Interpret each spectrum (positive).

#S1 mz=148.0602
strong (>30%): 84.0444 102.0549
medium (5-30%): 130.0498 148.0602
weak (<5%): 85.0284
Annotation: Fragments: 130.0498 C5H8NO3+, 102.0549 C4H8NO2+, 84.0444 C4H6NO+. C5H9NO4, seen as [M+H]+; assigned to glutamic acid, NC(CCC(=O)O)C(=O)O. Likely class: Carboxylic acids and derivatives. Confidence 0.94. It comes off at 1.2 min.
Structure candidates for C5H9NO4 [M+H]+, most likely first: glutamic acid, NC(CCC(=O)O)C(=O)O, p=94%; other, p=6%

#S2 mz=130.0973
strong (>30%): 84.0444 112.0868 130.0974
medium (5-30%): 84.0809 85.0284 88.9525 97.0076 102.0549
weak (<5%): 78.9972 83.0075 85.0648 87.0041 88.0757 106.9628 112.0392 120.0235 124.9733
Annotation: Ion formula C5H12N3O+; adduct and structure open. Confidence 1.00. It comes off at 1.2 min.
Structure candidates for C5H11N3O [M+H]+, most likely first: 2-hydroxypyrrolidine-1-carboximidamide, N=C(N)N1CCCC1O, p=6%; 4-guanidinobutanal, N=C(N)NCCCC=O, p=5%; other, p=89%

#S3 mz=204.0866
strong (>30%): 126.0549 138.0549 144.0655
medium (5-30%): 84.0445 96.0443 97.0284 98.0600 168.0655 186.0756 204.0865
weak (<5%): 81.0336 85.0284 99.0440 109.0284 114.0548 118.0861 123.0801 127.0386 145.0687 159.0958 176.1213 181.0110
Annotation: Main product ions: 168.0655 C8H10NO3+, 144.0655 C6H10NO3+, 138.0549 C7H8NO2+, 126.0549 C6H8NO2+, 96.0443 C5H6NO+, 84.0445 C4H6NO+. Level 2: N-acetylglucosamine | C8H15NO6 | [M+H-H2O]+ | C1(CO)OC(O)C(NC(C)=O)C(O)C1O Alternative with the same formula: N-Acetyl-D-Mannosamine (CC(=O)NC(C=O)C(O)C(O)C(O)CO). Class: Organooxygen compounds. It comes off at 1.2 min.

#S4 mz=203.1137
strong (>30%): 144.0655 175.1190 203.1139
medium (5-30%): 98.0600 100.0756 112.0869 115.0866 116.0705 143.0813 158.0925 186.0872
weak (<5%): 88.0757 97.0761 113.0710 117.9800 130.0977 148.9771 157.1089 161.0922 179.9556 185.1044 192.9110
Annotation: Main product ions: 175.1190 C6H15N4O2+, 158.0925 C6H12N3O2+, 144.0655 C6H10NO3+. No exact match. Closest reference: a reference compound, CCC(=O)NC(CCCN=C(N)N)C(=O)O ([M+H]+ 231.1452), shifted by -28.0313 (-C2H4). So [M+H]+ of C7H14N4O3. The scaffold is a hypothesis. It comes off at 1.2 min.

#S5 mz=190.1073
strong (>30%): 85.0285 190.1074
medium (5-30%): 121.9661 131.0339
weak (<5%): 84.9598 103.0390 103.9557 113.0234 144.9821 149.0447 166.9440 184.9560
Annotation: Ion formula C8H16NO4+; adduct and structure open. Confidence 1.00. It comes off at 1.3 min.

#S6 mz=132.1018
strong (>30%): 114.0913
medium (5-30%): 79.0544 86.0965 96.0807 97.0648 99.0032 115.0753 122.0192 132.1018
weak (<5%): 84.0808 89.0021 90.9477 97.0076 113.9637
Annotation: Likely formula C6H13NO2 ([M+H]+, ion C6H14NO2+). Confidence 1.00. It comes off at 1.4 min.
Structure candidates for C6H13NO2 [M+H]+, most likely first: Aminocaproic acid, NCCCCCC(=O)O, p=23%; NCCCCC(O)C=O (in silico), p=4%; other, p=73%

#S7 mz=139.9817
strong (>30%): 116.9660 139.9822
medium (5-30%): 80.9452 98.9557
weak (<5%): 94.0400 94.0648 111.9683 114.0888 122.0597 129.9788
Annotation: Not annotated. It comes off at 2.4 min.

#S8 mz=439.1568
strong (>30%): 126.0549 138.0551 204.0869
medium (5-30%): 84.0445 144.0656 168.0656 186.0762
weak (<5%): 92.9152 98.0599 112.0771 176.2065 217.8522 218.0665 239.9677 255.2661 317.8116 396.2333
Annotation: Likely formula C16H26N2O12 ([M+H]+, ion C16H27N2O12+). Likely class: Organooxygen compounds. Confidence 0.98. It comes off at 2.8 min.

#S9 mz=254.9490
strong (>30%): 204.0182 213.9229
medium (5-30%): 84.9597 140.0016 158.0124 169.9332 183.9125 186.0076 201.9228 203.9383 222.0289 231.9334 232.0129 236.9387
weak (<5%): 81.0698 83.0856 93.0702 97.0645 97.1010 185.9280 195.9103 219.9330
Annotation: Unknown. It comes off at 3.5 min.

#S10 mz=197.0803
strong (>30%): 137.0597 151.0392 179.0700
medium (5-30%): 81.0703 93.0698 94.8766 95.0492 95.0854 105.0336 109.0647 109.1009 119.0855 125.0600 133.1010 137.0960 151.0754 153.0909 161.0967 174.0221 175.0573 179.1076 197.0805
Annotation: Likely formula C10H12O4 ([M+H]+, ion C10H13O4+). Likely class: Phenols. Confidence 0.96. It comes off at 4.6 min.

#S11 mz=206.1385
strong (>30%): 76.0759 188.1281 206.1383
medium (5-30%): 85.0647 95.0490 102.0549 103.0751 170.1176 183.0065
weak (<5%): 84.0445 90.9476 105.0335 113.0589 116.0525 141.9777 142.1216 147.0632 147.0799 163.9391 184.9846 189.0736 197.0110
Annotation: [M+H]+, C9H19NO4, CC(C)(CO)C(O)C(=O)NCCCO, Dexpanthenol [level 2]. Belongs to Lipids and lipid-like molecules / Fatty Acyls. It comes off at 5.7 min.

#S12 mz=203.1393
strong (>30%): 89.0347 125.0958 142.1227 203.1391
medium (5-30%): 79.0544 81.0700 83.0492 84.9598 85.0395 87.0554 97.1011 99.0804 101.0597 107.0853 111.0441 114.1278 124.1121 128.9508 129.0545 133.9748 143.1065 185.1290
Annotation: Likely formula C9H18N2O3 ([M+H]+, ion C9H19N2O3+). Confidence 0.79. It comes off at 6.0 min.
